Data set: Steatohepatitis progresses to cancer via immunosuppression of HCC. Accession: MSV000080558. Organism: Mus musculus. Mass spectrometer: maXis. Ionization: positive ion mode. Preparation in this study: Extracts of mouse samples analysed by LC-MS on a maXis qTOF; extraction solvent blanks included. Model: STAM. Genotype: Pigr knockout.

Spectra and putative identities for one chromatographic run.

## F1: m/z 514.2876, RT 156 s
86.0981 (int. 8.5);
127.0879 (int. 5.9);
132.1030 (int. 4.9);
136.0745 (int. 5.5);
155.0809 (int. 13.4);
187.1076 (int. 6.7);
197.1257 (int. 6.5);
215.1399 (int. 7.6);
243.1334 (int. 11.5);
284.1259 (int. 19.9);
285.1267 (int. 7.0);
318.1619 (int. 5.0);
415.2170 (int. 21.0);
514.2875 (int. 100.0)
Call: Likely formula C23H39N5O8 ([M+H]+, ion C23H40N5O8+). Estimated probability 0.91.
Assigned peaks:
  514.2875 = precursor
  415.2170 = C18H31N4O7+
  318.1619 = C8H24N5O8+
  243.1334 = C11H19N2O4+
  215.1399 = C10H19N2O3+
  187.1076 = C8H15N2O3+
  155.0809 = C7H11N2O2+
  136.0745 = C8H10NO+

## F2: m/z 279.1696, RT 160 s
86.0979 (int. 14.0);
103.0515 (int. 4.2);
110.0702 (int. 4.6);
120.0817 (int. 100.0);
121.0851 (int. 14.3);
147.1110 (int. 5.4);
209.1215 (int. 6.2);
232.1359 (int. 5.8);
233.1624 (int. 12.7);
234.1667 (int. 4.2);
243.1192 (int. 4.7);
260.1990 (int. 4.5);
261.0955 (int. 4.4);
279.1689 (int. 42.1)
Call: Likely formula C15H22N2O3 ([M+H]+, ion C15H23N2O3+). Class: Carboxylic acids and derivatives. Estimated probability 0.95.
Assigned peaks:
  279.1689 = precursor
  233.1624 = C14H21N2O+
  120.0817 = C8H10N+

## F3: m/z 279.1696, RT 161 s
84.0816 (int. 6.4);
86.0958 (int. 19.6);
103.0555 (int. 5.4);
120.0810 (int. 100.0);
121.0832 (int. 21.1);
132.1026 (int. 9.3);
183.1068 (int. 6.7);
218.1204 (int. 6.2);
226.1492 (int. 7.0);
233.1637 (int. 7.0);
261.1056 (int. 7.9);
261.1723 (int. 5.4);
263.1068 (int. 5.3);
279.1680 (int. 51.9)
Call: Likely formula C15H22N2O3 ([M+H]+, ion C15H23N2O3+). Class: Carboxylic acids and derivatives. Estimated probability 0.95.
Assigned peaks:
  279.1680 = precursor
  233.1637 = C14H21N2O+
  132.1026 = C6H14NO2+
  120.0810 = C8H10N+
  86.0958 = C5H12N+
  84.0816 = C5H10N+

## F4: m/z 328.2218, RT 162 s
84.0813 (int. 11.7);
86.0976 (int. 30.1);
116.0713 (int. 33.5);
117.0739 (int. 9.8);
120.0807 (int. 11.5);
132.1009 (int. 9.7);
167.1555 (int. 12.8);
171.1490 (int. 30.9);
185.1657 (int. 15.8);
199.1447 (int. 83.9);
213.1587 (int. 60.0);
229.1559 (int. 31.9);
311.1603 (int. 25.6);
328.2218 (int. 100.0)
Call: Likely formula C16H29N3O4 ([M+H]+, ion C16H30N3O4+). Class: Carboxylic acids and derivatives. Estimated probability 0.95.
Assigned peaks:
  328.2218 = precursor
  213.1587 = C11H21N2O2+
  199.1447 = C10H19N2O2+
  185.1657 = C10H21N2O+
  171.1490 = C9H19N2O+
  132.1009 = C6H14NO2+
  120.0807 = C8H10N+
  116.0713 = C5H10NO2+
  84.0813 = C5H10N+

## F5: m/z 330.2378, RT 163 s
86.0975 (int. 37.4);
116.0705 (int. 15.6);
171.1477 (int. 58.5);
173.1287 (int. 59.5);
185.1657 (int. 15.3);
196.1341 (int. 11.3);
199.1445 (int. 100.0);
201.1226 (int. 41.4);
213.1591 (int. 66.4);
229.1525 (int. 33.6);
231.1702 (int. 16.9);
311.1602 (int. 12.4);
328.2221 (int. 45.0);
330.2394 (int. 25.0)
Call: Likely formula C16H31N3O4 ([M+H]+, ion C16H32N3O4+). Estimated probability 0.98.
Assigned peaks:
  330.2394 = precursor
  231.1702 = C11H23N2O3+
  229.1525 = C11H21N2O3+
  213.1591 = C11H21N2O2+
  201.1226 = C9H17N2O3+
  199.1445 = C10H19N2O2+
  196.1341 = C11H18NO2+
  185.1657 = C10H21N2O+
  173.1287 = C8H17N2O2+
  171.1477 = C9H19N2O+
  116.0705 = C5H10NO2+
  86.0975 = C5H12N+

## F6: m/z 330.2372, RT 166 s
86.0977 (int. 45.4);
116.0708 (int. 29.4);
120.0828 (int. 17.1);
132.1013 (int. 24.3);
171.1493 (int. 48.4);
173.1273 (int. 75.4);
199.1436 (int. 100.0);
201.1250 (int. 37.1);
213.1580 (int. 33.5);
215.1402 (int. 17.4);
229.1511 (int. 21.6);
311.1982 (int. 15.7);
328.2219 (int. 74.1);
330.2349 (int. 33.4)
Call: Likely formula C16H31N3O4 ([M+H]+, ion C16H32N3O4+). Estimated probability 0.96.
Assigned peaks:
  330.2349 = precursor
  215.1402 = C10H19N2O3+
  213.1580 = C11H21N2O2+
  199.1436 = C10H19N2O2+
  173.1273 = C8H17N2O2+
  171.1493 = C9H19N2O+
  132.1013 = C6H14NO2+
  116.0708 = C5H10NO2+

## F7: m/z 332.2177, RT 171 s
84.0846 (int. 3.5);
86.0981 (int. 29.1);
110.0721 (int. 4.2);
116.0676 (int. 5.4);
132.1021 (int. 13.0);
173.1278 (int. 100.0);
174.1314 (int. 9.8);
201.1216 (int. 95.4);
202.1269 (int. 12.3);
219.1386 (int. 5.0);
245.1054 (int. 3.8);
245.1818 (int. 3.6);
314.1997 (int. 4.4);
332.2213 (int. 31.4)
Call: Likely formula C15H29N3O5 ([M+H]+, ion C15H30N3O5+). Class: Carboxylic acids and derivatives. Estimated probability 0.97.
Assigned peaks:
  219.1386 = C14H19O2+
  201.1216 = C9H17N2O3+
  173.1278 = C8H17N2O2+
  132.1021 = C6H14NO2+
Candidates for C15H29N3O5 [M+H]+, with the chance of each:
  23% Ser-Leu-Leu, CC(C)CC(NC(=O)C(CC(C)C)NC(=O)C(N)CO)C(=O)O
  9% Ser-Leu-Ile, CCC(C)C(NC(=O)C(CC(C)C)NC(=O)C(N)CO)C(=O)O
  7% Ser-Ile-Leu, CCC(C)C(NC(=O)C(N)CO)C(=O)NC(CC(C)C)C(=O)O
  5% Ser-Ile-Ile, CCC(C)C(NC(=O)C(NC(=O)C(N)CO)C(C)CC)C(=O)O
  56% other

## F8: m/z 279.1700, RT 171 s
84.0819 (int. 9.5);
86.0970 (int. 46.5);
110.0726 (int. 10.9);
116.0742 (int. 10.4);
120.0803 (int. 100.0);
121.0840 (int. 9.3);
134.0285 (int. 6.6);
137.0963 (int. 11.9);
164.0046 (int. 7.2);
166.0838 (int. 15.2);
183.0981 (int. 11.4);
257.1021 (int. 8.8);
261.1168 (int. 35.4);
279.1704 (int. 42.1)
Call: Likely formula C15H22N2O3 ([M+H]+, ion C15H23N2O3+). Class: Carboxylic acids and derivatives. Estimated probability 0.98.
Assigned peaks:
  279.1704 = precursor
  137.0963 = C9H13O+
  120.0803 = C8H10N+
  86.0970 = C5H12N+
  84.0819 = C5H10N+
Candidates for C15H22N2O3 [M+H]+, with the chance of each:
  19% H-Leu-Phe-OH, CC(C)CC(N)C(=O)NC(Cc1ccccc1)C(=O)O
  6% 2-(2-aminohexanoylamino)-3-phenylpropanoic acid, CCCCC(N)C(=O)NC(Cc1ccccc1)C(=O)O
  5% H-Ile-Phe, CCC(C)C(N)C(=O)NC(Cc1ccccc1)C(=O)O
  70% other

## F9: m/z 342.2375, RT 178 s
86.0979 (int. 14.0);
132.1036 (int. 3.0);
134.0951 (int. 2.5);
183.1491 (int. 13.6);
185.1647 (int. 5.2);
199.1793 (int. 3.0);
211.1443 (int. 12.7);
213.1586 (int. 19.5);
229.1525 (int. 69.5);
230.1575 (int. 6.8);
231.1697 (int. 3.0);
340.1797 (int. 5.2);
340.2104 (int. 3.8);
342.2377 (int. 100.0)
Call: [M+H]+ of C17H31N3O4. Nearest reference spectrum diprotin A, CCC(C)C(N)C(=O)N1CCCC1C(=O)NC(C(=O)O)C(C)CC; the fit is partial, so an isomer is as likely. Belongs to Organic acids and derivatives / Carboxylic acids and derivatives.
Assigned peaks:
  342.2377 = precursor
  229.1525 = C11H21N2O3+
  211.1443 = C11H19N2O2+
  183.1491 = C10H19N2O+

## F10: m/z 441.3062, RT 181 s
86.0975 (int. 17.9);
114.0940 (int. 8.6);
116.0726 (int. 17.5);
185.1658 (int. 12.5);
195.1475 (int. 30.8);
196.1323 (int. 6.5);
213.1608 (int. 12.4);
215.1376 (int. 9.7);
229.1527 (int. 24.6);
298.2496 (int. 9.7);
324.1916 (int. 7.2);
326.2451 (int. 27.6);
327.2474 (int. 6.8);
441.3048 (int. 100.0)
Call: Likely formula C22H40N4O5 ([M+H]+, ion C22H41N4O5+). Estimated probability 0.91.
Assigned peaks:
  441.3048 = precursor
  324.1916 = C16H26N3O4+
  229.1527 = C11H21N2O3+
  215.1376 = C10H19N2O3+
  213.1608 = C11H21N2O2+
  196.1323 = C11H18NO2+
  195.1475 = C11H19N2O+
  185.1658 = C10H21N2O+
  86.0975 = C5H12N+

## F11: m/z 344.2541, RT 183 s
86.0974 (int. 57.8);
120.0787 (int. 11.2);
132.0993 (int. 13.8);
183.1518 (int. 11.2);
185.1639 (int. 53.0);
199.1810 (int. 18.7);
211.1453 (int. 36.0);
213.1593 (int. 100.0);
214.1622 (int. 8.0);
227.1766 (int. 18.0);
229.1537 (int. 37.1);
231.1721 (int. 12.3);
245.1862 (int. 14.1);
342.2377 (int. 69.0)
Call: Likely formula C17H33N3O4 ([M+H]+, ion C17H34N3O4+). Estimated probability 0.97.
Assigned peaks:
  245.1862 = C12H25N2O3+
  229.1537 = C11H21N2O3+
  227.1766 = C12H23N2O2+
  213.1593 = C11H21N2O2+
  199.1810 = C11H23N2O+
  185.1639 = C10H21N2O+
  86.0974 = C5H12N+

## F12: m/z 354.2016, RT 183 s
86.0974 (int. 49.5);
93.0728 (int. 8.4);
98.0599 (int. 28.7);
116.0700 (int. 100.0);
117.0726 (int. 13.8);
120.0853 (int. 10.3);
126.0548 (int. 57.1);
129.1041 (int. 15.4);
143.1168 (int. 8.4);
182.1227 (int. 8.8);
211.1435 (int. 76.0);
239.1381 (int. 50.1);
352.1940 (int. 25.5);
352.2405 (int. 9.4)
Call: Likely formula C17H27N3O5 ([M+H]+, ion C17H28N3O5+). Class: Carboxylic acids and derivatives. Estimated probability 0.92.
Assigned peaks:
  239.1381 = C12H19N2O3+
  211.1435 = C11H19N2O2+
  143.1168 = C7H15N2O+
  126.0548 = C6H8NO2+
  116.0700 = C5H10NO2+
  98.0599 = C5H8NO+
  86.0974 = C5H12N+
Candidates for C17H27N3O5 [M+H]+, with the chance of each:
  12% CCC(C)C(NC(=O)C1CCCN1C=O)C(=O)N1CCCC1C(=O)O (in silico)
  6% CC(C)CC(NC(=O)C1CCCN1C=O)C(=O)N1CCCC1C(=O)O (in silico)
  82% other

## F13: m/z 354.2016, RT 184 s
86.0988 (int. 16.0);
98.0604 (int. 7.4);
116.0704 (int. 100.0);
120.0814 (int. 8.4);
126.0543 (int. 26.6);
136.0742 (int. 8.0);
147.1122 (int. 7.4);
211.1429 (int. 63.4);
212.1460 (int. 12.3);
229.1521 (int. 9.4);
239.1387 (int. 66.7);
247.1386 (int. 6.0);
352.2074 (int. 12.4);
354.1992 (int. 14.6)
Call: Likely formula C17H27N3O5 ([M+H]+, ion C17H28N3O5+). Class: Carboxylic acids and derivatives. Estimated probability 0.93.
Assigned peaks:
  354.1992 = precursor
  239.1387 = C12H19N2O3+
  211.1429 = C11H19N2O2+
  147.1122 = C6H15N2O2+
  136.0742 = C8H10NO+
  126.0543 = C6H8NO2+
  120.0814 = C8H10N+
  116.0704 = C5H10NO2+
  98.0604 = C5H8NO+
Candidates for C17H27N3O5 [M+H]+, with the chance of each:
  12% CCC(C)C(NC(=O)C1CCCN1C=O)C(=O)N1CCCC1C(=O)O (in silico)
  6% CC(C)CC(NC(=O)C1CCCN1C=O)C(=O)N1CCCC1C(=O)O (in silico)
  82% other

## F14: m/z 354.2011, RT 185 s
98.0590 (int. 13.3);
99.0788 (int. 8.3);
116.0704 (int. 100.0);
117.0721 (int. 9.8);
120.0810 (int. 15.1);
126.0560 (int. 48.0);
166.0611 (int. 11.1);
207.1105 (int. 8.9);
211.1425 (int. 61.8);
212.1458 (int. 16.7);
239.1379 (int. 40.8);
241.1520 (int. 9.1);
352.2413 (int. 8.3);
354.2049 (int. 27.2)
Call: Likely formula C17H27N3O5 ([M+H]+, ion C17H28N3O5+). Class: Carboxylic acids and derivatives. Estimated probability 0.93.
Assigned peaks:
  354.2049 = precursor
  241.1520 = C12H21N2O3+
  239.1379 = C12H19N2O3+
  211.1425 = C11H19N2O2+
  207.1105 = C11H15N2O2+
  166.0611 = C7H8N3O2+
  120.0810 = C8H10N+
  116.0704 = C5H10NO2+
  98.0590 = C5H8NO+
Candidates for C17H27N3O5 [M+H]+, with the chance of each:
  12% CCC(C)C(NC(=O)C1CCCN1C=O)C(=O)N1CCCC1C(=O)O (in silico)
  6% CC(C)CC(NC(=O)C1CCCN1C=O)C(=O)N1CCCC1C(=O)O (in silico)
  82% other

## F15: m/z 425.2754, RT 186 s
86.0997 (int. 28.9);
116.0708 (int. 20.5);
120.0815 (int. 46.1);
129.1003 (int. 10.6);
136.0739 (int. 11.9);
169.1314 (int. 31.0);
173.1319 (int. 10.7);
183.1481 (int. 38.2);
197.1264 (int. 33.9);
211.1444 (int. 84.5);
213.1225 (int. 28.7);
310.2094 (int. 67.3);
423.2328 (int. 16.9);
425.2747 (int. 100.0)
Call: Likely formula C21H36N4O5 ([M+H]+, ion C21H37N4O5+). Estimated probability 0.95.
Assigned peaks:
  425.2747 = precursor
  310.2094 = C16H28N3O3+
  213.1225 = C10H17N2O3+
  211.1444 = C11H19N2O2+
  197.1264 = C10H17N2O2+
  183.1481 = C10H19N2O+
  173.1319 = C13H17+
  120.0815 = C8H10N+
  116.0708 = C5H10NO2+
Candidates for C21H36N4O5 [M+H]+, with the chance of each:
  9% CC(C)CC(N)C(=O)N1CCCC1C(=O)NC(C(=O)N1CCCC1C(=O)O)C(C)C (in silico)
  3% CCC(C)C(N)C(=O)N1CCCC1C(=O)NC(C(=O)N1CCCC1C(=O)O)C(C)C (in silico)
  88% other

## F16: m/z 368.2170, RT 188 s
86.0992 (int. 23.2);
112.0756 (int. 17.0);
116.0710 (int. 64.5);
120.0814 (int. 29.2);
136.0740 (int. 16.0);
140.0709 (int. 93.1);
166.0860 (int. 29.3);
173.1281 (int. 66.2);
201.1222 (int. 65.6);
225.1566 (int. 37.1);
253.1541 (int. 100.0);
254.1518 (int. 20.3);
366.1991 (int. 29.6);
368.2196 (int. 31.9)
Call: Likely formula C18H29N3O5 ([M+H]+, ion C18H30N3O5+). Class: Polypeptides. Estimated probability 0.95.
Assigned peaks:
  368.2196 = precursor
  254.1518 = C17H20NO+
  253.1541 = C13H21N2O3+
  201.1222 = C9H17N2O3+
  173.1281 = C8H17N2O2+
  166.0860 = C9H12NO2+
  140.0709 = C7H10NO2+
  120.0814 = C8H10N+
  116.0710 = C5H10NO2+
  112.0756 = C6H10NO+
Candidates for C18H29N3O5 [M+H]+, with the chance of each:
  9% CCC(C)C(NC(=O)C1CCCN1C(C)=O)C(=O)N1CCCC1C(=O)O (in silico)
  8% CC(=O)N1CCCC1C(=O)NC(CC(C)C)C(=O)N1CCCC1C(=O)O (in silico)
  83% other

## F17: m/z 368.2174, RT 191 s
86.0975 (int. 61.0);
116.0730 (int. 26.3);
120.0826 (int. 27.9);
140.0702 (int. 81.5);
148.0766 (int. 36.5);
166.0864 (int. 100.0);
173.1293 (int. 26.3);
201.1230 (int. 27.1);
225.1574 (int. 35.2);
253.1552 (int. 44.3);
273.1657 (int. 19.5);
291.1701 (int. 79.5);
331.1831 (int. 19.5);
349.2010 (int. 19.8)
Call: Likely formula C18H29N3O5 ([M+H]+, ion C18H30N3O5+). Class: Polypeptides. Estimated probability 0.90.
Assigned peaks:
  291.1701 = C16H23N2O3+
  253.1552 = C13H21N2O3+
  225.1574 = C12H21N2O2+
  201.1230 = C9H17N2O3+
  173.1293 = C8H17N2O2+
  166.0864 = C9H12NO2+
  140.0702 = C7H10NO2+
Candidates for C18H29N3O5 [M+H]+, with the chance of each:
  9% CCC(C)C(NC(=O)C1CCCN1C(C)=O)C(=O)N1CCCC1C(=O)O (in silico)
  5% CC(=O)N1CCCC1C(=O)NC(CC(C)C)C(=O)N1CCCC1C(=O)O (in silico)
  86% other

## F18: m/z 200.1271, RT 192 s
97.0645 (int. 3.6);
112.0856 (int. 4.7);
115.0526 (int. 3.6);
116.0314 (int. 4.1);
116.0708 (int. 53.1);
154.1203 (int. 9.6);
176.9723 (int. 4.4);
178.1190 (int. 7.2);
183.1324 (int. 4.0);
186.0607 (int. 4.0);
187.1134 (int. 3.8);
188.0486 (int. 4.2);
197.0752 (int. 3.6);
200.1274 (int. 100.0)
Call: Likely formula C10H17NO3 ([M+H]+, ion C10H18NO3+). Class: Carboxylic acids and derivatives. Estimated probability 0.94.
Assigned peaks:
  200.1274 = precursor
  116.0708 = C5H10NO2+
  115.0526 = C9H7+
  97.0645 = C6H9O+

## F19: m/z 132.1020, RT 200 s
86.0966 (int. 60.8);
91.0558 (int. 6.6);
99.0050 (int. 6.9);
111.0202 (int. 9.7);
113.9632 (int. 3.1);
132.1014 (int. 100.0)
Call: Likely formula C6H13NO2 ([M+H]+, ion C6H14NO2+). Class: Carboxylic acids and derivatives. Estimated probability 0.95.
Assigned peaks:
  132.1014 = precursor
  86.0966 = C5H12N+
Candidates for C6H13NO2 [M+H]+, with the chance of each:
  36% Leucine, CC(C)CC(N)C(=O)O
  3% Isoleucine, CCC(C)C(N)C(=O)O
  61% other

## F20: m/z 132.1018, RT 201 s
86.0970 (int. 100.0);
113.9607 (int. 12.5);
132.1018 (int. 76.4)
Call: Likely formula C6H13NO2 ([M+H]+, ion C6H14NO2+). Class: Carboxylic acids and derivatives. Estimated probability 0.99.
Assigned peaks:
  132.1018 = precursor
  86.0970 = C5H12N+
Candidates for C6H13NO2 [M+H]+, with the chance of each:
  25% Leucine, CC(C)CC(N)C(=O)O
  11% Isoleucine, CCC(C)C(N)C(=O)O
  64% other

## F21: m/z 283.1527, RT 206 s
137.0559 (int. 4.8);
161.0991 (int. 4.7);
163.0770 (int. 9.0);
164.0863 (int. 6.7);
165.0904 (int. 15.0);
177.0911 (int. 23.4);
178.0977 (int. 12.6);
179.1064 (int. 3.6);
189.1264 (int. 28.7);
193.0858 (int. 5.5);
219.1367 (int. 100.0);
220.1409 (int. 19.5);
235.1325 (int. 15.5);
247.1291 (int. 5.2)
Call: Composition C15H23O5+; not identified further. Estimated probability 1.00.
Assigned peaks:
  235.1325 = C14H19O3+
  219.1367 = C14H19O2+
  193.0858 = C11H13O3+
  189.1264 = C13H17O+
  177.0911 = C11H13O2+
  165.0904 = C10H13O2+

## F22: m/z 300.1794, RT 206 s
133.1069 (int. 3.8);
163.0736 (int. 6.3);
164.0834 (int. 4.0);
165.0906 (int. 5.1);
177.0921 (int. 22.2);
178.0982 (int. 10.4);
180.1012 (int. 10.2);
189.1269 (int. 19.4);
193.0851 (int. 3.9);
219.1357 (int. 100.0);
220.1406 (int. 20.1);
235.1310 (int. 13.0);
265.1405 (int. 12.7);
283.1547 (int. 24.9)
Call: Likely formula C15H22O5 ([M+NH4]+, ion C15H26NO5+). Estimated probability 0.96.
Assigned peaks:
  283.1547 = C15H23O5+
  265.1405 = C15H21O4+
  235.1310 = C14H19O3+
  219.1357 = C14H19O2+
  189.1269 = C13H17O+
  180.1012 = C10H14NO2+
  165.0906 = C10H13O2+
  163.0736 = C10H11O2+

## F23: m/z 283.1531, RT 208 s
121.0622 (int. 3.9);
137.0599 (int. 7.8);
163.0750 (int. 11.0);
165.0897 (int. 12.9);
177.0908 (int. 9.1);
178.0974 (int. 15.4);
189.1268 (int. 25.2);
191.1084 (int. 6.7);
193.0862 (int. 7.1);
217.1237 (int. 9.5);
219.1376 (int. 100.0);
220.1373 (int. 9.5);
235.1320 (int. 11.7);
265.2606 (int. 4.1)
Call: Likely formula C15H22O5 ([M+H]+, ion C15H23O5+). Estimated probability 0.95.
Assigned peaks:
  235.1320 = C14H19O3+
  219.1376 = C14H19O2+
  193.0862 = C11H13O3+
  189.1268 = C13H17O+
  177.0908 = C11H13O2+
  165.0897 = C10H13O2+
  163.0750 = C10H11O2+
  137.0599 = C8H9O2+

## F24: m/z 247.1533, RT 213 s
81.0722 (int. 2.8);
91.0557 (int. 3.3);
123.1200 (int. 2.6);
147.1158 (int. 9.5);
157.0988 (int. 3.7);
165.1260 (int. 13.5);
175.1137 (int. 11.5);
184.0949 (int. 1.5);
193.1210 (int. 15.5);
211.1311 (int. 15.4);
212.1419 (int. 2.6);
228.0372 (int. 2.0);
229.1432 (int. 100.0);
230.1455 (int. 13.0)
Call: Composition C12H23O5+; not identified further. Another ion of the same compound would help confirm this. Estimated probability 0.96.
Assigned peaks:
  229.1432 = C12H21O4+
  211.1311 = C12H19O3+
  193.1210 = C12H17O2+
  165.1260 = C11H17O+
  147.1158 = C11H15+

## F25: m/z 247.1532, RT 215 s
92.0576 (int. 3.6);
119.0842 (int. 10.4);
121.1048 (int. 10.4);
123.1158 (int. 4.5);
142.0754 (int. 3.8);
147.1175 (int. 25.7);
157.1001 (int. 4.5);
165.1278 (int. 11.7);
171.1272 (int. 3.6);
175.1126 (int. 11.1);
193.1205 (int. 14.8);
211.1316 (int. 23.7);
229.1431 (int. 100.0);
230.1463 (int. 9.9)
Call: Likely formula C12H22O5 ([M+H]+, ion C12H23O5+). Estimated probability 0.96.
Assigned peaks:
  229.1431 = C12H21O4+
  211.1316 = C12H19O3+
  193.1205 = C12H17O2+
  175.1126 = C12H15O+
  165.1278 = C11H17O+
  157.1001 = C12H13+
  147.1175 = C11H15+
  123.1158 = C9H15+
  119.0842 = C9H11+
Candidates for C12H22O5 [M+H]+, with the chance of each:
  30% 3-hydroxydodecanedioic acid, O=C(O)CCCCCCCCC(O)CC(=O)O
  5% 6-hydroxydodecanedioic acid, O=C(O)CCCCCC(O)CCCCC(=O)O
  5% 5-hydroxydodecanedioic acid, O=C(O)CCCCCCC(O)CCCC(=O)O
  5% 4-hydroxydodecanedioic acid, O=C(O)CCCCCCCC(O)CCC(=O)O (in silico)
  55% other

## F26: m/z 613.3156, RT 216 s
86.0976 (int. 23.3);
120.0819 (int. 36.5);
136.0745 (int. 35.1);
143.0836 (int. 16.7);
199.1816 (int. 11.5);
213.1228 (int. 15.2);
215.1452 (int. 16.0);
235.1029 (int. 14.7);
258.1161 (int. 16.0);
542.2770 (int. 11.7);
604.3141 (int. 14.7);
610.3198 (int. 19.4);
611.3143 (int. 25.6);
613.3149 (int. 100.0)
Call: Unassigned.

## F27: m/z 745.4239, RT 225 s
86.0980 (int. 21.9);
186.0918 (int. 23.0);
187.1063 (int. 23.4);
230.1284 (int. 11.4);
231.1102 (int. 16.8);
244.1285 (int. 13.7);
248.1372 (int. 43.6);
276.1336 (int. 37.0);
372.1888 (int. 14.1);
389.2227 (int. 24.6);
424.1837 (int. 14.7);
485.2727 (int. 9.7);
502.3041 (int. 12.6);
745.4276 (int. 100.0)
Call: Not annotated.

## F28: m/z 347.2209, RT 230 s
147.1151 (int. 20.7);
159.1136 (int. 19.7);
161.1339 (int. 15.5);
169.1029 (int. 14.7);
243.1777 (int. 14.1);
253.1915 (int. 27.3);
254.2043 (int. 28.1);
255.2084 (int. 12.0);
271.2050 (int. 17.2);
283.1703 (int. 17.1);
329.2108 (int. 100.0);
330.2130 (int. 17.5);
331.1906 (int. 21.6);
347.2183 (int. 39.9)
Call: Composition C21H31O4+; not identified further. Estimated probability 0.96.
Assigned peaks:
  347.2183 = precursor
  331.1906 = C20H27O4+
  329.2108 = C21H29O3+
  283.1703 = C19H23O2+
  271.2050 = C19H27O+
  147.1151 = C11H15+

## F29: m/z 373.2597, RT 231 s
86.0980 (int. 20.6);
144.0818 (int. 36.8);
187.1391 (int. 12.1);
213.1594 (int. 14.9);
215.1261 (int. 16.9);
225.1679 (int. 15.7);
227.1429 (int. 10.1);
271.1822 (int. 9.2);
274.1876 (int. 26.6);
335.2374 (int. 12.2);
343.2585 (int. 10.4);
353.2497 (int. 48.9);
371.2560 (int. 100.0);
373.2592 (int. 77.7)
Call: Unknown.

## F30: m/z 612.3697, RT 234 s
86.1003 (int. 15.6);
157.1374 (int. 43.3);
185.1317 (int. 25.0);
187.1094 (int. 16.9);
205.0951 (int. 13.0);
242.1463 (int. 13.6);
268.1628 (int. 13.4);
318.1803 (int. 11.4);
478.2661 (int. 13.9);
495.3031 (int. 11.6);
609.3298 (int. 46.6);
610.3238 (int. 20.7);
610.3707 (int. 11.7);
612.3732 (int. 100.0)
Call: Unassigned.

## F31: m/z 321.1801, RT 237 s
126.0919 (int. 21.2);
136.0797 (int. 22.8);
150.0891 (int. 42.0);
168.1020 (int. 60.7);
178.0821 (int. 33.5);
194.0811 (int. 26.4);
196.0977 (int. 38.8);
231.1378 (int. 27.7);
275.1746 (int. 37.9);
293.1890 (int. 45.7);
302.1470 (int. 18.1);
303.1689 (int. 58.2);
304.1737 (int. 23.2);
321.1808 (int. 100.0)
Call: Likely formula C17H24N2O4 ([M+H]+, ion C17H25N2O4+). Estimated probability 0.91.
Assigned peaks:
  321.1808 = precursor
  303.1689 = C17H23N2O3+
  275.1746 = C16H23N2O2+
  231.1378 = C15H19O2+
  196.0977 = C10H14NO3+
  194.0811 = C10H12NO3+
  168.1020 = C9H14NO2+
  126.0919 = C7H12NO+

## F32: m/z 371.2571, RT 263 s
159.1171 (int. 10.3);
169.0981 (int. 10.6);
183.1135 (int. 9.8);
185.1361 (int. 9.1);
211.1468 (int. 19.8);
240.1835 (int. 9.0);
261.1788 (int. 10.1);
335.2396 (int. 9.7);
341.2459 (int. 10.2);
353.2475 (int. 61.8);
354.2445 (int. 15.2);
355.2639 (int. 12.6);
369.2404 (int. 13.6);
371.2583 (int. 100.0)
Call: Composition C24H35O3+; not identified further. Possibly formed in the source. Estimated probability 1.00.
Assigned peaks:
  371.2583 = precursor
  353.2475 = C24H33O2+
  341.2459 = C23H33O2+
  211.1468 = C16H19+
  159.1171 = C12H15+

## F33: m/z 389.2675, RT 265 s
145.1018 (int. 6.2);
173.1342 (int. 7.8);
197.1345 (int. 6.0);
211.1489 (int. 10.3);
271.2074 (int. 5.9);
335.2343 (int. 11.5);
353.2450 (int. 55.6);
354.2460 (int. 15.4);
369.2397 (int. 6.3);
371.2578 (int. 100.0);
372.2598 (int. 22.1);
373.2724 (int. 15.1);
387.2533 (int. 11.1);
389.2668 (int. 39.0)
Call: Composition C24H37O4+; not identified further. Class: Steroids and steroid derivatives. Estimated probability 1.00.
Assigned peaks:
  389.2668 = precursor
  371.2578 = C24H35O3+
  353.2450 = C24H33O2+
  335.2343 = C24H31O+
  211.1489 = C16H19+
  145.1018 = C11H13+
Candidates, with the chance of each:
  4% 3beta-Hydroxy-11-oxo-5beta-chol-8-en-24-oic Acid, CC(CCC(=O)O)C1CCC2C3=C(C(=O)CC21C)C1(C)CCC(O)CC1CC3 as [M+H]+
  4% 3,12-Diketocholanic acid, CC(CCC(=O)O)C1CCC2C3CCC4CC(=O)CCC4(C)C3CC(=O)C12C as [M+H]+
  3% 3beta,7alpha,12alpha-Trihydroxychol-5-en-24-oic Acid, CC(CCC(=O)O)C1CCC2C3C(O)C=C4CC(O)CCC4(C)C3CC(O)C12C as [M+H-H2O]+
  89% other
